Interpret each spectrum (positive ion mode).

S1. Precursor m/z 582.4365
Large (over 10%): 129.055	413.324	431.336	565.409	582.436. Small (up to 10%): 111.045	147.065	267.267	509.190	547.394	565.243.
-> Best ion formula, uncertain: C33H60NO7+. Retention 289 s.
Peak formulas, by exact mass: 129.055 = C6H9O3+; 147.065 = C6H11O4+; 267.267 = C18H35O+; 413.324 = C24H45O5+; 431.336 = C24H47O6+; 565.409 = C33H57O7+; 582.436 = precursor

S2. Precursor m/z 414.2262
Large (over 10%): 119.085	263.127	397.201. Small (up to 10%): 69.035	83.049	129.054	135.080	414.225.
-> Likely formula C24H28O5 ([M+NH4]+, ion C24H32NO5+). Retention 65 s.
Peak formulas, by exact mass: 119.085 = C9H11+; 129.054 = C6H9O3+; 263.127 = C15H19O4+; 397.201 = C24H29O5+; 414.225 = precursor

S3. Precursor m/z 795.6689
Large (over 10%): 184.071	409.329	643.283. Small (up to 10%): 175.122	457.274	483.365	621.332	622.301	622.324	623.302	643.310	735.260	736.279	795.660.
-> Likely formula C23H46O4 ([2M+Na]+, ion C46H92NaO8+). This ion alone may not settle the call. Retention 288 s.
Peak formulas, by exact mass: 483.365 = C26H52NaO6+; 795.660 = precursor

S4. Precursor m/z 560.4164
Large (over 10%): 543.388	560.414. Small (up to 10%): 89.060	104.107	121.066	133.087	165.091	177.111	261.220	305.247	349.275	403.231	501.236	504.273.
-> Likely formula C30H54O8 ([M+NH4]+, ion C30H58NO8+). Retention 107 s.
Candidates for C30H54O8 [M+NH4]+, with the chance of each: CCCCCCCCCCc1ccc(OCCOCCOCCOCCOCCOCCOCCO)cc1 (in silico) (11%); CCCCCCCC(C)(C)c1ccc(OCCOCCOCCOCCOCCOCCOCCO)cc1 (in silico) (4%); not listed (85%)
Peak formulas, by exact mass: 121.066 = C8H9O+; 165.091 = C10H13O2+; 305.247 = C20H33O2+; 403.231 = C20H35O8+; 543.388 = C30H55O8+; 560.414 = precursor

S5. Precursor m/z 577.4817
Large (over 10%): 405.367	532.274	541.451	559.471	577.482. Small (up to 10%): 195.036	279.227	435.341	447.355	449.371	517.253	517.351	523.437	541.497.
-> The ion is C36H65O5+. Retention 192 s.
Peak formulas, by exact mass: 523.437 = C32H59O5+; 559.471 = C36H63O4+; 577.482 = precursor

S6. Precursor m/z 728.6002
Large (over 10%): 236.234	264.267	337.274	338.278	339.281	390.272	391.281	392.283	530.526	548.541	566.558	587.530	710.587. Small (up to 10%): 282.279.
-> Fragments are those of a hexosylceramide. Mass fits HexCer 18:1;O2/18:0, C42H81NO8, as [M+H]+. Double-bond positions are not determined. Retention 413 s.
Peak formulas, by exact mass: 282.279 = C18H36NO+; 337.274 = C21H37O3+; 392.283 = C23H38NO4+; 548.541 = C36H70NO2+

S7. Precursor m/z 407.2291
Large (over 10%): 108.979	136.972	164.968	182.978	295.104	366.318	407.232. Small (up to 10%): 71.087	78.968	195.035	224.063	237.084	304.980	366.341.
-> Likely formula C20H38O4S2 ([M+H]+, ion C20H39O4S2+). Retention 246 s.
Candidates for C20H38O4S2 [M+H]+, with the chance of each: CCCCC(CC)COC(=O)CSSCC(=O)OCC(CC)CCCC (36%); CCCCC(C)CCOC(=O)CSSCC(=O)OCCC(C)CCCC (5%); CC(C)CCC(C)COC(=O)CSSCC(=O)OCC(C)CCC(C)C (5%); octyl 2-[(2-octoxy-2-oxoethyl)disulfanyl]acetate, CCCCCCCCOC(=O)CSSCC(=O)OCCCCCCCC (4%); CCCC(C)C(C)COC(=O)CSSCC(=O)OCC(C)C(C)CCC (4%); not listed (46%)
Peak formulas, by exact mass: 78.968 = CH3S2+; 136.972 = C3H5O2S2+; 164.968 = C4H5O3S2+; 182.978 = C4H7O4S2+; 295.104 = C12H23O4S2+; 407.232 = precursor

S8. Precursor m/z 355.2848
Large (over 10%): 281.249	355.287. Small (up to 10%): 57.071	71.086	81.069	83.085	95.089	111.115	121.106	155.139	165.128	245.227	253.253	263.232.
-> The ion is C21H39O4+. Retention 87 s.
Peak formulas, by exact mass: 71.086 = C5H11+; 83.085 = C6H11+; 165.128 = C11H17O+; 245.227 = C18H29+; 253.253 = C17H33O+; 281.249 = C18H33O2+; 355.287 = precursor

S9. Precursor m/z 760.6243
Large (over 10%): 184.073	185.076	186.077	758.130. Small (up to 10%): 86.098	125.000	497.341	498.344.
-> Lipid: PC O-35:1 (C43H86NO7P, [M+H]+). Retention 381 s.
Peak formulas, by exact mass: 125.000 = C2H6O4P+; 184.073 = C5H15NO4P+

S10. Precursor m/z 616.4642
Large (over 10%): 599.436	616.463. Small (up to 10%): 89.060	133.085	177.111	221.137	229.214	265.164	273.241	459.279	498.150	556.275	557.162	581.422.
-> Likely formula C30H62O11 ([M+NH4]+, ion C30H66NO11+). Likely class: Organooxygen compounds. Retention 68 s.
Candidates for C30H62O11 [M+NH4]+, with the chance of each: CCCCCCCCCCOCCOCCOCCOCCOCCOCCOCCOCCOCCOCCO (45%); CCCCCCC(CCC)OCCOCCOCCOCCOCCOCCOCCOCCOCCOCCO (5%); not listed (50%)
Peak formulas, by exact mass: 89.060 = C4H9O2+; 459.279 = C20H43O11+; 599.436 = C30H63O11+; 616.463 = precursor

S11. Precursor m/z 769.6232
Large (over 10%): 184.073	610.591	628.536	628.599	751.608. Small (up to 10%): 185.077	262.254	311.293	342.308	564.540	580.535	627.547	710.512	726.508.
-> The ion is C44H86N2O6P+. Likely class: Organic phosphoric acids and derivatives. Retention 450 s.
Peak formulas, by exact mass: 184.073 = C5H15NO4P+; 262.254 = C18H32N+; 610.591 = C42H76NO+; 751.608 = C44H84N2O5P+

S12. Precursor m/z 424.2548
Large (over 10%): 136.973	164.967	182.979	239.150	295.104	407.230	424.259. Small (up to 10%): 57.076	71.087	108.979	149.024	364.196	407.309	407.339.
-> Likely formula C20H38O4S2 ([M+NH4]+, ion C20H42NO4S2+). Retention 248 s.
Candidates for C20H38O4S2 [M+NH4]+, with the chance of each: CCCCC(CC)COC(=O)CSSCC(=O)OCC(CC)CCCC (29%); CC(C)CCCCCOC(=O)CSSCC(=O)OCCCCCC(C)C (14%); octyl 2-[(2-octoxy-2-oxoethyl)disulfanyl]acetate, CCCCCCCCOC(=O)CSSCC(=O)OCCCCCCCC (7%); CCCCC(C)CCOC(=O)CSSCC(=O)OCCC(C)CCCC (4%); CC(C)CCC(C)COC(=O)CSSCC(=O)OCC(C)CCC(C)C (3%); not listed (43%)
Peak formulas, by exact mass: 71.087 = C5H11+; 136.973 = C3H5O2S2+; 164.967 = C4H5O3S2+; 182.979 = C4H7O4S2+; 295.104 = C12H23O4S2+; 364.196 = C17H34NO3S2+; 407.230 = C20H39O4S2+; 424.259 = precursor

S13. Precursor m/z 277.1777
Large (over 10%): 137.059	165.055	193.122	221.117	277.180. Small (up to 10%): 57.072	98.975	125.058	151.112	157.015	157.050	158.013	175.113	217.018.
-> Level 3: related to the [M+H]+ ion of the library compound, CCc1ccc(C(=O)OC(CC)C(C)C)cc1, with +C2H2O (+42.0106 Da). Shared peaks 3, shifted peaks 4. Formula C17H24O3, [M+H]+. The formula is firmer than the structure. Retention 51 s.
Peak formulas, by exact mass: 137.059 = C8H9O2+; 165.055 = C9H9O3+; 221.117 = C13H17O3+; 277.180 = precursor

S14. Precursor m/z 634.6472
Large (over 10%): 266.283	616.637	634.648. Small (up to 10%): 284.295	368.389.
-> The ion is C42H84NO2+. Retention 547 s.
Candidates for C42H83NO2 [M+H]+, with the chance of each: N-[(E,2S,3R)-3-hydroxyoctadec-4-en-2-yl]tetracosanamide, CCCCCCCCCCCCCC=CC(O)C(C)NC(=O)CCCCCCCCCCCCCCCCCCCCCCC (30%); not listed (70%)
Peak formulas, by exact mass: 266.283 = C18H36N+; 284.295 = C18H38NO+; 368.389 = C24H50NO+; 616.637 = C42H82NO+; 634.648 = precursor

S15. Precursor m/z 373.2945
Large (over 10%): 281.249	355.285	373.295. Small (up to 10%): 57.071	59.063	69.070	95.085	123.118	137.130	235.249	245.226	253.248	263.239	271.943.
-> The ion is C21H41O5+. Retention 77 s.
Peak formulas, by exact mass: 245.226 = C18H29+; 281.249 = C18H33O2+; 355.285 = C21H39O4+; 373.295 = precursor

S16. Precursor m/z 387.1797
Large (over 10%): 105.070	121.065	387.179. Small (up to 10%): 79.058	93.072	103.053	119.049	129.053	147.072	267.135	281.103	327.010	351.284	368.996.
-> Likely formula C22H26O6 ([M+H]+, ion C22H27O6+). Retention 35 s.
Candidates for C22H26O6 [M+H]+, with the chance of each: Cc1ccc(C2OC3COC(c4ccc(C)cc4)OC3C(C(O)CO)O2)cc1 (51%); Cc1ccc(C2OCC(C3OC(c4ccc(C)cc4)OC3C(O)CO)O2)cc1 (5%); Cc1ccc(C2OCC(C(O)C(O)C3COC(c4ccc(C)cc4)O3)O2)cc1 (4%); not listed (40%)
Peak formulas, by exact mass: 103.053 = C8H7+; 105.070 = C8H9+; 119.049 = C8H7O+; 121.065 = C8H9O+; 387.179 = precursor

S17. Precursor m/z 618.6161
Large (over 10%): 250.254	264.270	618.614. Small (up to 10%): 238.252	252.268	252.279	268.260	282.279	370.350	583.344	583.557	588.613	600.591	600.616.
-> [M+H-H2O]+ of Cer 41:1;O2, C41H81NO3 (rule-based lipid annotation). Only the total of carbons and double bonds is known. Retention 529 s.
Peak formulas, by exact mass: 250.254 = C17H32N+; 252.268 = C17H34N+; 264.270 = C18H34N+; 282.279 = C18H36NO+; 588.613 = C40H78NO+; 618.614 = precursor

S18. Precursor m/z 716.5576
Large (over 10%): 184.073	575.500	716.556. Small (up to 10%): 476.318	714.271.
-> Likely formula C40H78NO7P ([M+H]+, ion C40H79NO7P+). Retention 398 s.
Peak formulas, by exact mass: 184.073 = C5H15NO4P+; 575.500 = C37H67O4+; 716.556 = precursor

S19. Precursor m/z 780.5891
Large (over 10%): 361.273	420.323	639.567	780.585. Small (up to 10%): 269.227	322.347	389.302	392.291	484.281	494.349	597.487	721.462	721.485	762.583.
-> Level 3: C45H82NO7P | [M+H]+ | PE O-40:5 or isomer. Only the total of carbons and double bonds is known. (ether phosphatidylethanolamine). Retention 478 s.
Peak formulas, by exact mass: 269.227 = C20H29+; 322.347 = C22H44N+; 361.273 = C23H37O3+; 420.323 = C22H47NO4P+; 484.281 = C25H43NO6P+; 780.585 = precursor

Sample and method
Sample origin: Homo sapiens
Method: positive mode QTOF
Clinical group: bipolar disorder (type I)
Material: fasted plasma
Data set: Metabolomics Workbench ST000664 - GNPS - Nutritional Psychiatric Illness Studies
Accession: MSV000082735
